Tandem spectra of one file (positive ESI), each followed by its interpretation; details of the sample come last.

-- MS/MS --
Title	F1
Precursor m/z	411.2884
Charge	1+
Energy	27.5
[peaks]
81.0704 (52)[C6H9+] 91.0546 (27)[C7H7+]
93.0703 (39)[C7H9+] 95.0859 (49)[C7H11+]
105.0701 (73)[C8H9+] 107.0857 (49)[C8H11+]
119.0856 (55)[C9H11+] 121.1012 (28)[C9H13+]
131.0854 (38)[C10H11+] 133.1010 (45)[C10H13+]
145.1010 (45)[C11H13+] 147.1166 (42)[C11H15+]
149.1322 (34)[C11H17+] 157.1011 (29)[C12H13+]
159.1166 (56)[C12H15+] 161.1322 (60)[C12H17+]
393.2776 (50)[C27H37O2+ loss of H2O] 411.2882 (100)[C27H39O3+ (precursor)]
-> Composition C27H39O3+; not identified further.

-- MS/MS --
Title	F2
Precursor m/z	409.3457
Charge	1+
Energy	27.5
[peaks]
79.0548 (24)[C6H7+] 81.0704 (26)[C6H9+]
93.0703 (30)[C7H9+] 95.0859 (83)[C7H11+]
105.0702 (23)[C8H9+] 107.0857 (100)[C8H11+]
109.1014 (40)[C8H13+] 119.0856 (31)[C9H11+]
121.1012 (49)[C9H13+] 133.1011 (29)[C10H13+]
135.1167 (20)[C10H15+] 149.1323 (23)[C11H17+]
175.1480 (28)[C13H19+] 177.1635 (45)[C13H21+]
203.1792 (37)[C15H23+] 205.1584 (84)[C14H21O+]
313.2519 (31) 409.3463 (71)[C29H45O+ (precursor)]
-> Level 3: related to the [M+H-H2O]+ ion of Dipterocarpol, CC(C)=CCCC(C)(O)C1CCC2(C)C1CCC1C3(C)CCC(=O)C(C)(C)C3CCC12C, with -CH4 (-16.0313 Da). Ion formula C29H45O+. The scaffold is a hypothesis.

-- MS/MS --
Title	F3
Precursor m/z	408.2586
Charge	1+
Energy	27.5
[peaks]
67.0548 (14)[C5H7+] 69.0705 (25)[C5H9+]
81.0704 (19)[C6H9+] 83.0860 (19)[C6H11+]
85.0651 (13)[C5H9O+] 93.0703 (19)[C7H9+]
95.0859 (32)[C7H11+] 105.0701 (14)[C8H9+]
107.0857 (18)[C8H11+] 109.1014 (44)[C8H13+]
119.0857 (22)[C9H11+] 121.1012 (14)[C9H13+]
133.1011 (44)[C10H13+] 135.1169 (30)[C10H15+]
175.1481 (69)[C13H19+] 193.1584 (100)[C13H21O+]
211.1689 (56)[C13H23O2+ loss of C6H15NO6] 271.0596 (56)
-> Likely formula C19H34O8 ([M+NH4]+, ion C19H38NO8+).

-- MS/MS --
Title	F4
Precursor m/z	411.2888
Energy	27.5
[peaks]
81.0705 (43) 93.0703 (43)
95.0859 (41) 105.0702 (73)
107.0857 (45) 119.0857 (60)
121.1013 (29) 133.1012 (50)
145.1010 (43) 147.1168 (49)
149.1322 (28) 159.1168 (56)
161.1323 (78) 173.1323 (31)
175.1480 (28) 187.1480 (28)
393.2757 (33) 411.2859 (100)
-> Unassigned.

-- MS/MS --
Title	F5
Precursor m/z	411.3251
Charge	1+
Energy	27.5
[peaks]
81.0704 (32)[C6H9+] 93.0703 (25)[C7H9+]
95.0859 (52)[C7H11+] 105.0701 (27)[C8H9+]
107.0858 (30)[C8H11+] 109.1014 (22)[C8H13+]
113.0962 (15)[C7H13O+] 119.0856 (36)[C9H11+]
121.1012 (23)[C9H13+] 133.1011 (27)[C10H13+]
135.1167 (14)[C10H15+] 145.1010 (19)[C11H13+]
147.1167 (20)[C11H15+] 159.1167 (17)[C12H15+]
175.1116 (19)[C12H15O+] 189.1272 (19)[C13H17O+]
393.3146 (28)[C28H41O+ loss of H2O] 411.3249 (100)[C28H43O2+ (precursor)]
-> Composition C28H43O2+; not identified further.

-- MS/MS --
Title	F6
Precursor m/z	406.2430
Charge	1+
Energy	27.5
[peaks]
55.0550 (18)[C4H7+] 83.0497 (8)[C5H7O+]
83.0861 (15)[C6H11+] 107.0859 (9)[C8H11+]
109.1013 (8)[C8H13+] 151.1117 (21)[C10H15O+]
167.1430 (24)[C11H19O+] 209.1534 (100)[C13H21O2+ loss of C6H15NO6]
-> Likely formula C19H32O8 ([M+NH4]+, ion C19H36NO8+).

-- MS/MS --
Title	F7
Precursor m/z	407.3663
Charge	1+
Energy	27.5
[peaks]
67.0549 (24)[C5H7+] 69.0705 (51)[C5H9+]
81.0704 (88)[C6H9+] 93.0703 (28)[C7H9+]
95.0859 (64)[C7H11+] 105.0700 (29)[C8H9+]
107.0857 (37)[C8H11+] 109.1014 (51)[C8H13+]
119.0856 (31)[C9H11+] 121.1012 (36)[C9H13+]
123.1168 (25)[C9H15+] 133.1011 (20)[C10H13+]
135.1166 (23)[C10H15+] 145.1010 (18)[C11H13+]
147.1165 (27)[C11H15+] 159.1167 (32)[C12H15+]
161.1322 (18)[C12H17+] 407.3665 (100)[C30H47+ (precursor)]
-> Composition C30H47+; not identified further.

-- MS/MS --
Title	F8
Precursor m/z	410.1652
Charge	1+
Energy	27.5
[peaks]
53.0394 (4)[C4H5+] 57.0343 (7)[C3H5O+]
69.0342 (5)[C4H5O+] 73.0291 (16)[C3H5O2+]
81.0341 (100)[C5H5O+] 85.0290 (8)[C4H5O2+]
97.0288 (8)[C5H5O2+] 115.0393 (7)[C5H7O3+]
213.0758 (5)[C10H13O5+ loss of C6H15NO6]
-> Likely formula C16H24O11 ([M+NH4]+, ion C16H28NO11+).
Candidates for C16H24O11 [M+NH4]+, with the chance of each: 0.06 OCC1(O)COC(OCC2OC(OCc3ccco3)C(O)C(O)C2O)C1O (in silico); 0.03 OC1COC(OCC2OC(OCc3ccco3)C(O)C(O)C2O)C(O)C1O (in silico); 0.03 OC1COC(OCC2OC(OCc3ccoc3)C(O)C(O)C2O)C(O)C1O (in silico); 0.88 other

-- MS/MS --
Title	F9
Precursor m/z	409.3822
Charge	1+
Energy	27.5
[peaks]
67.0550 (25)[C5H7+] 69.0706 (59)[C5H9+]
81.0704 (94)[C6H9+] 83.0861 (21)[C6H11+]
93.0704 (32)[C7H9+] 95.0860 (85)[C7H11+]
107.0858 (37)[C8H11+] 109.1014 (59)[C8H13+]
119.0857 (28)[C9H11+] 121.1012 (38)[C9H13+]
123.1169 (31)[C9H15+] 133.1012 (25)[C10H13+]
135.1167 (26)[C10H15+] 147.1166 (23)[C11H15+]
149.1323 (23)[C11H17+] 161.1325 (19)[C12H17+]
229.1953 (19)[C17H25+ loss of C13H24] 409.3825 (100)[C30H49+ (precursor)]
-> Composition C30H49+; not identified further.

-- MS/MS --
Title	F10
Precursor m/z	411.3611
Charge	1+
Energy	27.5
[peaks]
81.0704 (54)[C6H9+] 93.0702 (33)[C7H9+]
95.0859 (100)[C7H11+] 105.0702 (29)[C8H9+]
107.0857 (49)[C8H11+] 109.1013 (58)[C8H13+]
119.0857 (41)[C9H11+] 121.1012 (47)[C9H13+]
133.1010 (38)[C10H13+] 135.1166 (50)[C10H15+]
161.1323 (28)[C12H17+] 175.1480 (51)[C13H19+]
189.1637 (39)[C14H21+] 191.1791 (28)[C14H23+]
203.1791 (37)[C15H23+] 207.1740 (43)[C14H23O+]
393.3508 (48)[C29H45+ loss of H2O] 411.3626 (71)[C29H47O+ (precursor)]
-> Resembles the [M+H-H2O]+ spectrum of Katonic acid methyl ester (COC(=O)C1(C)CCC2(C)CCC3(C)C(=CCC4C5(C)CCC(O)C(C)(C)C5CCC43C)C2C1, m/z 453.3727); the precursor differs by -C2H2O. Ion formula C29H47O+.

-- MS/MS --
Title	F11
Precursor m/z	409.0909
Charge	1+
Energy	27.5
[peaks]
123.0441 (5)[C7H7O2+] 147.0438 (5)[C9H7O2+]
203.0336 (6)[C11H7O4+] 229.0493 (11)[C13H9O4+ loss of C9H8O4]
245.0442 (14)[C13H9O5+ loss of C9H8O3] 257.0440 (100)[C14H9O5+ loss of C8H8O3]
258.0497 (7) 287.0546 (7)[C15H11O6+ loss of C7H6O2]
409.0912 (50)[C22H17O8+ (precursor)]
-> Likely formula C22H16O8 ([M+H]+, ion C22H17O8+).
Candidates for C22H17O8 [M]+, with the chance of each: 0.14 Oc1cc(O)c2cc3c4c(c(O)cc3[o+]c2c1)CC(O)C(c1ccc(O)c(O)c1)O4; 0.86 other

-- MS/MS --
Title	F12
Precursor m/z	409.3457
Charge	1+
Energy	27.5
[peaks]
67.0549 (20)[C5H7+] 69.0706 (26)[C5H9+]
81.0705 (42)[C6H9+] 93.0703 (24)[C7H9+]
95.0860 (49)[C7H11+] 105.0701 (36)[C8H9+]
107.0858 (31)[C8H11+] 109.1014 (39)[C8H13+]
119.0856 (26)[C9H11+] 121.1012 (24)[C9H13+]
133.1012 (22)[C10H13+] 145.1010 (27)[C11H13+]
147.1167 (27)[C11H15+] 159.1167 (20)[C12H15+]
305.1168 (17) 365.1743 (28)
391.3352 (27)[C29H43+ loss of H2O] 409.3462 (100)[C29H45O+ (precursor)]
-> Composition C29H45O+; not identified further.

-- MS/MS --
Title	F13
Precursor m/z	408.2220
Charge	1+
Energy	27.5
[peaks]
67.0549 (9)[C5H7+] 81.0704 (32)[C6H9+]
85.0289 (14)[C4H5O2+] 91.0547 (9)[C7H7+]
95.0860 (10)[C7H11+] 105.0337 (10)[C7H5O+]
105.0702 (15)[C8H9+] 107.0858 (8)[C8H11+]
119.0857 (14)[C9H11+] 121.1012 (13)[C9H13+]
123.1168 (18)[C9H15+] 137.0595 (11)[C8H9O2+]
147.1166 (50)[C11H15+] 165.1272 (31)[C11H17O+]
183.1377 (13)[C11H19O2+] 211.1685 (9)[C13H23O2+ loss of C5H11NO7]
229.1431 (100)[C12H21O4+ loss of C6H13NO5] 257.0443 (22)
-> Likely formula C18H30O9 ([M+NH4]+, ion C18H34NO9+).

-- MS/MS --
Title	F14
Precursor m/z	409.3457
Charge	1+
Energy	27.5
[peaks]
81.0704 (23)[C6H9+] 93.0703 (17)[C7H9+]
95.0859 (23)[C7H11+] 105.0701 (12)[C8H9+]
107.0857 (23)[C8H11+] 109.1014 (11)[C8H13+]
119.0857 (15)[C9H11+] 121.1012 (17)[C9H13+]
133.1010 (15)[C10H13+] 135.1167 (10)[C10H15+]
147.1166 (18)[C11H15+] 149.1323 (26)[C11H17+]
163.1479 (32)[C12H19+] 215.1793 (11)[C16H23+ loss of C13H22O]
255.2104 (17)[C19H27+ loss of C10H18O] 269.2261 (11)[C20H29+ loss of C9H16O]
285.2206 (14)[C20H29O+ loss of C9H16] 409.3458 (100)[C29H45O+ (precursor)]
-> Composition C29H45O+; not identified further.

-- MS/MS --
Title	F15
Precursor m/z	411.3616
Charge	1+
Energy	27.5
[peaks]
67.0549 (22)[C5H7+] 69.0706 (20)[C5H9+]
81.0705 (50)[C6H9+] 93.0704 (37)[C7H9+]
95.0860 (66)[C7H11+] 105.0702 (19)[C8H9+]
107.0858 (55)[C8H11+] 109.1015 (51)[C8H13+]
119.0858 (35)[C9H11+] 121.1013 (51)[C9H13+]
123.1168 (22)[C9H15+] 133.1012 (31)[C10H13+]
135.1166 (46)[C10H15+] 147.1166 (22)[C11H15+]
149.1323 (25)[C11H17+] 163.1480 (21)[C12H19+]
393.3507 (40)[C29H45+ loss of H2O] 411.3618 (100)[C29H47O+ (precursor)]
-> Composition C29H47O+; not identified further.

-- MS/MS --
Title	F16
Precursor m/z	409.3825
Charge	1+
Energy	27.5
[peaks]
67.0549 (19)[C5H7+] 69.0706 (46)[C5H9+]
81.0705 (57)[C6H9+] 83.0861 (19)[C6H11+]
93.0704 (20)[C7H9+] 95.0860 (62)[C7H11+]
105.0702 (19)[C8H9+] 107.0858 (33)[C8H11+]
109.1014 (44)[C8H13+] 119.0856 (24)[C9H11+]
121.1013 (32)[C9H13+] 123.1170 (24)[C9H15+]
133.1012 (22)[C10H13+] 135.1168 (21)[C10H15+]
137.1324 (18)[C10H17+] 147.1167 (22)[C11H15+]
149.1324 (21)[C11H17+] 409.3826 (100)[C30H49+ (precursor)]
-> Composition C30H49+; not identified further.

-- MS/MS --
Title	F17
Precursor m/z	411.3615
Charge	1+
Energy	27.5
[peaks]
67.0549 (15)[C5H7+] 69.0706 (25)[C5H9+]
81.0705 (30)[C6H9+] 91.0548 (15)[C7H7+]
93.0702 (14)[C7H9+] 95.0859 (40)[C7H11+]
105.0701 (22)[C8H9+] 109.1014 (17)[C8H13+]
119.0856 (16)[C9H11+] 131.0855 (11)[C10H11+]
133.1012 (13)[C10H13+] 145.1008 (24)[C11H13+]
147.1170 (17)[C11H15+] 157.1011 (23)[C12H13+]
159.1167 (24)[C12H15+] 175.1118 (24)[C12H15O+]
393.3506 (34)[C29H45+ loss of H2O] 411.3618 (100)[C29H47O+ (precursor)]
-> Composition C29H47O+; not identified further. Likely class: Steroids and steroid derivatives.

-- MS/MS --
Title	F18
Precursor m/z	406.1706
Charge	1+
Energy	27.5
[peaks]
69.0341 (17)[C4H5O+] 85.0289 (47)[C4H5O2+]
93.0703 (15)[C7H9+] 97.0287 (19)[C5H5O2+]
107.0857 (19)[C8H11+] 121.1012 (15)[C9H13+]
133.1011 (30)[C10H13+] 141.0546 (19)[C7H9O3+]
149.0595 (18)[C9H9O2+] 167.0701 (100)[C9H11O3+]
169.0494 (36)[C8H9O4+] 170.0527 (33)
177.0543 (34)[C10H9O3+] 191.1427 (26)[C13H19O+]
209.0809 (35)[C11H13O4+ loss of C6H15NO6] 209.1533 (39)[C13H21O2+ loss of C4H7NO8]
227.0910 (98)[C11H15O5+ loss of C6H13NO5] 259.1105 (18)
-> Composition C17H28NO10+; not identified further.

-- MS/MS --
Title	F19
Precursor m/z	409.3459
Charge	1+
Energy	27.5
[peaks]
81.0705 (26)[C6H9+] 93.0703 (21)[C7H9+]
95.0860 (34)[C7H11+] 105.0702 (32)[C8H9+]
107.0859 (37)[C8H11+] 109.1015 (20)[C8H13+]
119.0857 (32)[C9H11+] 121.1013 (36)[C9H13+]
133.1012 (22)[C10H13+] 147.1168 (16)[C11H15+]
175.1482 (17)[C13H19+] 189.1637 (17)[C14H21+]
191.1792 (42)[C14H23+] 203.1430 (38)
203.1793 (17)[C15H23+] 205.1585 (27)[C14H21O+]
219.1741 (23)[C15H23O+ loss of C14H22] 409.3461 (100)[C29H45O+ (precursor)]
-> Level 3: related to the [M+H-H2O]+ ion of Ursolic acid, CC1CCC2(C(=O)O)CCC3(C)C(=CCC4C5(C)CCC(O)C(C)(C)C5CCC43C)C2C1C, with -CH2O (-30.0106 Da). That gives C29H45O+. The formula is firmer than the structure.

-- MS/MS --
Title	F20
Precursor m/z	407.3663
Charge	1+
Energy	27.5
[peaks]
67.0549 (24)[C5H7+] 69.0706 (35)[C5H9+]
81.0704 (51)[C6H9+] 83.0861 (33)[C6H11+]
93.0703 (25)[C7H9+] 95.0860 (55)[C7H11+]
105.0701 (24)[C8H9+] 107.0858 (36)[C8H11+]
109.1014 (49)[C8H13+] 119.0857 (31)[C9H11+]
121.1012 (31)[C9H13+] 123.1169 (22)[C9H15+]
133.1012 (23)[C10H13+] 135.1167 (27)[C10H15+]
147.1168 (23)[C11H15+] 149.1323 (20)[C11H17+]
159.1168 (23)[C12H15+] 407.3670 (100)[C30H47+ (precursor)]
-> Composition C30H47+; not identified further.

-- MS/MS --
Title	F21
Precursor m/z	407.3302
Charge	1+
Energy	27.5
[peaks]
81.0705 (23)[C6H9+] 95.0860 (32)[C7H11+]
105.0702 (19)[C8H9+] 107.0858 (21)[C8H11+]
109.1014 (19)[C8H13+] 119.0857 (22)[C9H11+]
131.0855 (16)[C10H11+] 133.1012 (20)[C10H13+]
143.0854 (20)[C11H11+] 145.1011 (34)[C11H13+]
157.1012 (16)[C12H13+] 159.1167 (19)[C12H15+]
187.1480 (23)[C14H19+] 217.1586 (17)[C15H21O+ loss of C14H22]
237.1635 (39)[C18H21+ loss of C11H22O] 239.1791 (31)[C18H23+ loss of C11H20O]
241.1947 (16)[C18H25+ loss of C11H18O] 407.3306 (100)[C29H43O+ (precursor)]
-> Composition C29H43O+; not identified further.

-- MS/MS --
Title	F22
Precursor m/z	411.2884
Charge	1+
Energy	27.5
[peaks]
81.0704 (45)[C6H9+] 93.0703 (42)[C7H9+]
95.0859 (43)[C7H11+] 105.0701 (59)[C8H9+]
107.0857 (45)[C8H11+] 119.0855 (50)[C9H11+]
121.1012 (31)[C9H13+] 131.0854 (32)[C10H11+]
133.1011 (38)[C10H13+] 145.1010 (41)[C11H13+]
147.1167 (42)[C11H15+] 157.1010 (27)[C12H13+]
159.1166 (50)[C12H15+] 161.1323 (63)[C12H17+]
173.1323 (35)[C13H17+] 175.1480 (25)[C13H19+]
393.2782 (45)[C27H37O2+ loss of H2O] 411.2885 (100)[C27H39O3+ (precursor)]
-> Best ion formula, uncertain: C27H39O3+.

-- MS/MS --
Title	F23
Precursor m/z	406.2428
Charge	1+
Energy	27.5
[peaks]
81.0705 (19)[C6H9+] 93.0703 (16)[C7H9+]
95.0861 (9)[C7H11+] 105.0702 (9)[C8H9+]
107.0857 (12)[C8H11+] 121.1012 (49)[C9H13+]
123.1169 (57)[C9H15+] 147.1167 (11)[C11H15+]
149.0960 (19)[C10H13O+] 151.1116 (27)[C10H15O+]
165.1272 (9)[C11H17O+] 167.0705 (17)[C9H11O3+]
167.1065 (71)[C10H15O2+] 173.1323 (16)[C13H17+]
191.1426 (17)[C13H19O+] 209.1533 (15)[C13H21O2+ loss of C6H15NO6]
227.0915 (17) 227.1639 (100)[C13H23O3+ loss of C6H13NO5]
-> Likely formula C19H32O8 ([M+NH4]+, ion C19H36NO8+).

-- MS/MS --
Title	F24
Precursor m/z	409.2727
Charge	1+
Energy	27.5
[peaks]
67.0549 (33)[C5H7+] 81.0704 (53)[C6H9+]
91.0546 (32)[C7H7+] 93.0703 (57)[C7H9+]
95.0495 (35)[C6H7O+] 95.0859 (68)[C7H11+]
105.0701 (81)[C8H9+] 107.0857 (50)[C8H11+]
109.1013 (39)[C8H13+] 119.0856 (68)[C9H11+]
121.1012 (36)[C9H13+] 145.1010 (55)[C11H13+]
147.1166 (31)[C11H15+] 151.0751 (100)[C9H11O2+]
159.1165 (42)[C12H15+] 201.1635 (40)[C15H21+]
221.1531 (44)[C14H21O2+ loss of C13H16O] 409.2718 (42)[C27H37O3+ (precursor)]
-> Composition C27H37O3+; not identified further.

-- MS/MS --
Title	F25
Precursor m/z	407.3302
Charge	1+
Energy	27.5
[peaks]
67.0549 (16)[C5H7+] 69.0706 (20)[C5H9+]
81.0705 (36)[C6H9+] 93.0703 (20)[C7H9+]
95.0859 (37)[C7H11+] 105.0702 (28)[C8H9+]
107.0858 (26)[C8H11+] 109.1014 (31)[C8H13+]
119.0856 (30)[C9H11+] 121.1012 (19)[C9H13+]
131.0855 (18)[C10H11+] 133.1011 (21)[C10H13+]
145.1010 (25)[C11H13+] 147.1167 (17)[C11H15+]
157.1009 (16)[C12H13+] 159.1167 (23)[C12H15+]
389.3199 (20)[C29H41+ loss of H2O] 407.3307 (100)[C29H43O+ (precursor)]
-> Composition C29H43O+; not identified further.

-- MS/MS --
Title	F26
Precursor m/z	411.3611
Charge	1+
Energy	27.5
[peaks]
67.0549 (35)[C5H7+] 81.0704 (66)[C6H9+]
93.0702 (40)[C7H9+] 95.0859 (100)[C7H11+]
105.0702 (34)[C8H9+] 107.0858 (69)[C8H11+]
109.1012 (59)[C8H13+] 119.0857 (48)[C9H11+]
121.1012 (55)[C9H13+] 133.1012 (42)[C10H13+]
135.1168 (44)[C10H15+] 161.1323 (33)[C12H17+]
163.1479 (46)[C12H19+] 175.1477 (56)[C13H19+]
191.1787 (35)[C14H23+] 203.1793 (63)[C15H23+]
393.3503 (50) 411.3623 (69)[C29H47O+ (precursor)]
-> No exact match. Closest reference: Katonic acid methyl ester, COC(=O)C1(C)CCC2(C)CCC3(C)C(=CCC4C5(C)CCC(O)C(C)(C)C5CCC43C)C2C1 ([M+H-H2O]+ 453.3727), shifted by -42.0106 (-C2H2O). Ion formula C29H47O+.

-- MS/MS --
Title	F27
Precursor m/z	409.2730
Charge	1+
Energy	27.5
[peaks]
67.0549 (38)[C5H7+] 81.0705 (59)[C6H9+]
91.0546 (39)[C7H7+] 93.0703 (60)[C7H9+]
95.0495 (39)[C6H7O+] 95.0859 (77)[C7H11+]
105.0701 (93)[C8H9+] 107.0857 (55)[C8H11+]
109.1014 (48)[C8H13+] 119.0856 (83)[C9H11+]
121.1012 (41)[C9H13+] 145.1010 (59)[C11H13+]
147.1167 (38)[C11H15+] 151.0752 (100)[C9H11O2+]
159.1166 (48)[C12H15+] 201.1636 (44)[C15H21+]
221.1532 (56)[C14H21O2+ loss of C13H16O] 409.2720 (59)[C27H37O3+ (precursor)]
-> Composition C27H37O3+; not identified further.

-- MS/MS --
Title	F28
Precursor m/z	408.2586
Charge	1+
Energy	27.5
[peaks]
69.0706 (10)[C5H9+] 81.0704 (8)[C6H9+]
85.0288 (7)[C4H5O2+] 93.0703 (8)[C7H9+]
95.0859 (15)[C7H11+] 97.0651 (10)[C6H9O+]
107.0859 (12)[C8H11+] 109.1013 (23)[C8H13+]
119.0855 (12)[C9H11+] 123.1167 (10)[C9H15+]
133.1011 (27)[C10H13+] 135.1167 (21)[C10H15+]
149.1323 (9)[C11H17+] 175.1479 (43)[C13H19+]
193.1585 (45)[C13H21O+] 211.1337 (8)[C12H19O3+ loss of C7H19NO5]
211.1689 (100)[C13H23O2+ loss of C6H15NO6] 257.0439 (37)
-> Likely formula C19H34O8 ([M+NH4]+, ion C19H38NO8+).

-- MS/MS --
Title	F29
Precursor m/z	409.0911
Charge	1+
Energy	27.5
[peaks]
123.0441 (9)[C7H7O2+] 201.0543 (4)[C12H9O3+]
229.0492 (26)[C13H9O4+ loss of C9H8O4] 230.0563 (4)
245.0442 (9)[C13H9O5+ loss of C9H8O3] 257.0440 (100)[C14H9O5+ loss of C8H8O3]
258.0508 (12) 271.0591 (4)
287.0546 (18)[C15H11O6+ loss of C7H6O2] 409.0912 (86)[C22H17O8+ (precursor)]
-> Likely formula C22H16O8 ([M+H]+, ion C22H17O8+). Likely class: Flavonoids.
Candidates for C22H17O8 [M]+, with the chance of each: 0.14 Oc1cc(O)c2cc3c4c(c(O)cc3[o+]c2c1)CC(O)C(c1ccc(O)c(O)c1)O4; 0.86 other
